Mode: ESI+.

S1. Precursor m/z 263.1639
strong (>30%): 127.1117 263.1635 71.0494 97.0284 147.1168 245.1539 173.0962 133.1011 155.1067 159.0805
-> Ion formula C16H23O3+; adduct and structure open. Elutes at 2.7 min.
Peak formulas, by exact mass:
  71.0494: C4H7O+
  97.0284: C5H5O2+
  127.1117: C8H15O+
  147.1168: C11H15+
  155.1067: C9H15O2+
  159.0805: C11H11O+
  173.0962: C12H13O+ loss of C4H10O2
  245.1539: C16H21O2+ loss of H2O
  263.1635: C16H23O3+ precursor

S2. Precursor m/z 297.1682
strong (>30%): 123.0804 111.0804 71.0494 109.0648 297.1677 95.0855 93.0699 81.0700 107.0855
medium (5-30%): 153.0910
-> Ion formula C16H25O5+; adduct and structure open. Another ion of the same compound would help confirm this. Elutes at 2.7 min.
Peak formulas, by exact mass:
  71.0494: C4H7O+
  81.0700: C6H9+
  93.0699: C7H9+
  95.0855: C7H11+
  107.0855: C8H11+
  109.0648: C7H9O+
  111.0804: C7H11O+
  153.0910: C9H13O2+
  297.1677: C16H25O5+ precursor

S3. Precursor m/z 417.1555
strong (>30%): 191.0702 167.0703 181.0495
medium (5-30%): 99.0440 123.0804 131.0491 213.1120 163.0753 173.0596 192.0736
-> Ion formula C22H25O8+; adduct and structure open. Elutes at 2.7 min.
Peak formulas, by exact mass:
  99.0440: C5H7O2+
  131.0491: C9H7O+
  163.0753: C10H11O2+
  167.0703: C9H11O3+
  173.0596: C11H9O2+
  181.0495: C9H9O4+
  191.0702: C11H11O3+
  213.1120: C11H17O4+

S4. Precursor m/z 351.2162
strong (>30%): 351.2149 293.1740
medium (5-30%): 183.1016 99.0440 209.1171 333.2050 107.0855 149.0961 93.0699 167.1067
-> Ion formula C20H31O5+; adduct and structure open. Elutes at 2.8 min.
Peak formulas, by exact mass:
  93.0699: C7H9+
  99.0440: C5H7O2+
  107.0855: C8H11+
  149.0961: C10H13O+
  167.1067: C10H15O2+
  183.1016: C10H15O3+
  209.1171: C12H17O3+
  293.1740: C17H25O4+ loss of C3H6O
  333.2050: C20H29O4+ loss of H2O
  351.2149: C20H31O5+ precursor

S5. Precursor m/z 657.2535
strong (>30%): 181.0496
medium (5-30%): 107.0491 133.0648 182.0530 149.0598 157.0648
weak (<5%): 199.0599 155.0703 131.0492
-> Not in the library, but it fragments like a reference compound (O=C(CCc1ccc(O)cc1)CC(CCc1ccc(O)cc1)OC1OC(COC(=O)C=Cc2ccc(O)cc2)C(O)C(O)C1O) offset by +34.0055 = +H2O2. That gives C34H40O13 ([M+H]+). Reads as two hydroxyls across a double bond. Elutes at 2.6 min.
Peak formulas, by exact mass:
  107.0491: C7H7O+
  131.0492: C9H7O+
  133.0648: C9H9O+
  149.0598: C9H9O2+
  157.0648: C11H9O+
  181.0496: C9H9O4+
  199.0599: C9H11O5+

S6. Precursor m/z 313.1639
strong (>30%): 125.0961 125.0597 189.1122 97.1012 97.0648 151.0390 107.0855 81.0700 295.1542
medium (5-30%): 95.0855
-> Best ion formula, uncertain: C16H25O6+. Elutes at 2.6 min.
Peak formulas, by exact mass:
  81.0700: C6H9+
  95.0855: C7H11+
  97.0648: C6H9O+
  97.1012: C7H13+
  107.0855: C8H11+
  125.0597: C7H9O2+
  151.0390: C8H7O3+
  189.1122: C9H17O4+
  295.1542: C16H23O5+ loss of H2O

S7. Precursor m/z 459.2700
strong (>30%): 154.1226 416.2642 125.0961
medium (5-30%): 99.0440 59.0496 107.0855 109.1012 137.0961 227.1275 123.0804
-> Likely formula C22H38N2O8 ([M+H]+, ion C22H39N2O8+). Elutes at 2.7 min.
Peak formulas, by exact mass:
  59.0496: C3H7O+
  99.0440: C5H7O2+
  107.0855: C8H11+
  109.1012: C8H13+
  137.0961: C9H13O+
  154.1226: C9H16NO+
  227.1275: C12H19O4+
  416.2642: C21H38NO7+ loss of HNCO

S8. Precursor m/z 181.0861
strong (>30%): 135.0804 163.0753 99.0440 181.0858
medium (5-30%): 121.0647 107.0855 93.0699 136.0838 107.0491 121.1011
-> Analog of Phloroglucinol (Oc1cc(O)cc(O)c1); mass difference +54.0470, +C4H6. Ion C10H13O3+, neutral C10H12O3. Treat the relationship as a lead only. Elutes at 2.8 min.
Peak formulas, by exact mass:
  99.0440: C5H7O2+ loss of C5H6O
  107.0855: C8H11+ loss of C2H2O3
  121.0647: C8H9O+ loss of C2H4O2
  163.0753: C10H11O2+ loss of H2O
  181.0858: C10H13O3+ precursor

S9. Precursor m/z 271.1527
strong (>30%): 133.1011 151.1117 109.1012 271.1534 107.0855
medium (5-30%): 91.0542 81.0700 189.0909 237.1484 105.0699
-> Ion formula C14H23O5+; adduct and structure open. Elutes at 2.5 min.
Peak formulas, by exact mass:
  81.0700: C6H9+
  91.0542: C7H7+
  105.0699: C8H9+
  107.0855: C8H11+
  109.1012: C8H13+
  151.1117: C10H15O+
  189.0909: C12H13O2+ loss of C2H10O3
  271.1534: C14H23O5+ precursor

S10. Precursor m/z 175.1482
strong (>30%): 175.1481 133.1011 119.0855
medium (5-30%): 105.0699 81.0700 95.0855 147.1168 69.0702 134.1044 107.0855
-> Ion formula C13H19+; adduct and structure open. Elutes at 2.8 min.
Peak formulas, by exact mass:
  69.0702: C5H9+
  81.0700: C6H9+ loss of C7H10
  95.0855: C7H11+ loss of C6H8
  105.0699: C8H9+ loss of C5H10
  107.0855: C8H11+ loss of C5H8
  119.0855: C9H11+ loss of C4H8
  147.1168: C11H15+ loss of C2H4
  175.1481: C13H19+ precursor

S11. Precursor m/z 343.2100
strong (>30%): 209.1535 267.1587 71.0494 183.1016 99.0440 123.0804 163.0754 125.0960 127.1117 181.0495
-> Ion formula C18H31O6+; adduct and structure open. Elutes at 2.7 min.
Peak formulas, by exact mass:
  71.0494: C4H7O+
  99.0440: C5H7O2+
  127.1117: C8H15O+
  163.0754: C10H11O2+
  181.0495: C9H9O4+
  183.1016: C10H15O3+
  209.1535: C13H21O2+
  267.1587: C15H23O4+ loss of C3H8O2

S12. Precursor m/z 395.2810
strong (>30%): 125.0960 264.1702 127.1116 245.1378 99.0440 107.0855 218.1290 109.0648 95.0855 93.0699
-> Ion formula C23H39O5+; adduct and structure open. Elutes at 2.6 min.
Peak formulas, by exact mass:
  93.0699: C7H9+
  95.0855: C7H11+
  99.0440: C5H7O2+
  107.0855: C8H11+
  109.0648: C7H9O+
  127.1116: C8H15O+
  218.1290: C14H18O2+•
  245.1378: C12H21O5+

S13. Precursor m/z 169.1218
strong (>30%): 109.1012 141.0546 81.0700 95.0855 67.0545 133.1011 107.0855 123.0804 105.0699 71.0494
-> Ion formula C10H17O2+; adduct and structure open. Elutes at 2.7 min.
Peak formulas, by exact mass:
  67.0545: C5H7+
  71.0494: C4H7O+ loss of C6H10O
  81.0700: C6H9+ loss of C4H8O2
  95.0855: C7H11+ loss of C3H6O2
  105.0699: C8H9+ loss of C2H8O2
  107.0855: C8H11+ loss of C2H6O2
  109.1012: C8H13+ loss of C2H4O2

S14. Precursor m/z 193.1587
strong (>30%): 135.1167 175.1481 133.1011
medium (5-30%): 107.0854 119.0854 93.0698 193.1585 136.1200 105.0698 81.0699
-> Ion formula C13H21O+; adduct and structure open. Elutes at 2.8 min.
Peak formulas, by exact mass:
  81.0699: C6H9+
  93.0698: C7H9+
  105.0698: C8H9+ loss of C5H12O
  107.0854: C8H11+ loss of C5H10O
  119.0854: C9H11+ loss of C4H10O
  135.1167: C10H15+ loss of C3H6O
  175.1481: C13H19+ loss of H2O
  193.1585: C13H21O+ precursor

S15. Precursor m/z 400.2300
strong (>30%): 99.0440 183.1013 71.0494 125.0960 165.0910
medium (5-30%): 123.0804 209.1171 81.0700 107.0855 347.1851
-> Likely formula C20H30O7 ([M+NH4]+, ion C20H34NO7+). Elutes at 2.8 min.
Peak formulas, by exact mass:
  71.0494: C4H7O+
  81.0700: C6H9+
  99.0440: C5H7O2+
  107.0855: C8H11+
  165.0910: C10H13O2+
  183.1013: C10H15O3+
  209.1171: C12H17O3+
  347.1851: C20H27O5+ loss of 2 H2O + NH3

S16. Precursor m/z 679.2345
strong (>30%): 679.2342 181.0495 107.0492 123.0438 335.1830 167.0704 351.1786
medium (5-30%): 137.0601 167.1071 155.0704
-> Likely formula C34H40O13 ([M+Na]+, ion C34H40NaO13+). Class: Tannins. Another ion of the same compound would help confirm this. Elutes at 2.6 min.
Peak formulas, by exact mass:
  107.0492: C7H7O+
  123.0438: C7H7O2+
  137.0601: C8H9O2+
  155.0704: C8H11O3+
  167.0704: C9H11O3+
  167.1071: C10H15O2+
  181.0495: C9H9O4+
  335.1830: C17H28NaO5+
  679.2342: C34H40NaO13+ precursor

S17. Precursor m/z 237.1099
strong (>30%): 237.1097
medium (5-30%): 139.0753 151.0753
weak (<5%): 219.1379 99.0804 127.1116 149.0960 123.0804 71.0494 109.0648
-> Ion formula C11H18NaO4+; adduct and structure open. Another ion of the same compound would help confirm this. Elutes at 2.6 min.
Peak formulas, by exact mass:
  71.0494: C4H7O+
  99.0804: C6H11O+
  109.0648: C7H9O+
  127.1116: C8H15O+
  139.0753: C8H11O2+ loss of C3H7NaO2
  149.0960: C10H13O+ loss of CH5NaO3
  151.0753: C9H11O2+ loss of C2H7NaO2
  237.1097: C11H18NaO4+ precursor

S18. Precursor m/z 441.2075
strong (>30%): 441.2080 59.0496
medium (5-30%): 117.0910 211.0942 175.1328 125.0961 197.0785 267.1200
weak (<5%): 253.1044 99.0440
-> Likely formula C20H34O9 ([M+Na]+, ion C20H34NaO9+). Elutes at 2.9 min.
Peak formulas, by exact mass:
  59.0496: C3H7O+
  99.0440: C5H7O2+
  117.0910: C6H13O2+
  175.1328: C9H19O3+
  197.0785: C8H14NaO4+
  211.0942: C9H16NaO4+
  253.1044: C11H18NaO5+
  267.1200: C12H20NaO5+
  441.2080: C20H34NaO9+ precursor

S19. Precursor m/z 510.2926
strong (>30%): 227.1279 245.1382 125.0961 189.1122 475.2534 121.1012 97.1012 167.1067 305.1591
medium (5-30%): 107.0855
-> Likely formula C23H40O11 ([M+NH4]+, ion C23H44NO11+). Elutes at 2.8 min.
Peak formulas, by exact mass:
  97.1012: C7H13+
  107.0855: C8H11+
  167.1067: C10H15O2+
  189.1122: C9H17O4+
  227.1279: C12H19O4+
  245.1382: C12H21O5+
  305.1591: C14H25O7+
  475.2534: C23H39O10+ loss of H2O + NH3

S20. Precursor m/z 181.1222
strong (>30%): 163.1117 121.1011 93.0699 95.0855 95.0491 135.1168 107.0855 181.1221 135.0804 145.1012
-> Ion formula C11H17O2+; adduct and structure open. Elutes at 2.7 min.
Peak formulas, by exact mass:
  93.0699: C7H9+ loss of C4H8O2
  95.0491: C6H7O+ loss of C5H10O
  95.0855: C7H11+ loss of C4H6O2
  107.0855: C8H11+ loss of C3H6O2
  135.1168: C10H15+ loss of CH2O2
  145.1012: C11H13+ loss of 2 H2O
  163.1117: C11H15O+ loss of H2O
  181.1221: C11H17O2+ precursor

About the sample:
Organism: Homo sapiens
Mass spectrometer: Q Exactive
Study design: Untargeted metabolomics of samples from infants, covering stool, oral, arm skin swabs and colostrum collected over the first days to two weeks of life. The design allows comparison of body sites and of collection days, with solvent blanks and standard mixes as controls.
This injection: time: day 4; material: oral cavity swab; extract: ethanol-water (9:1); method: C18 reverse phase, positive ESI, Q Exactive
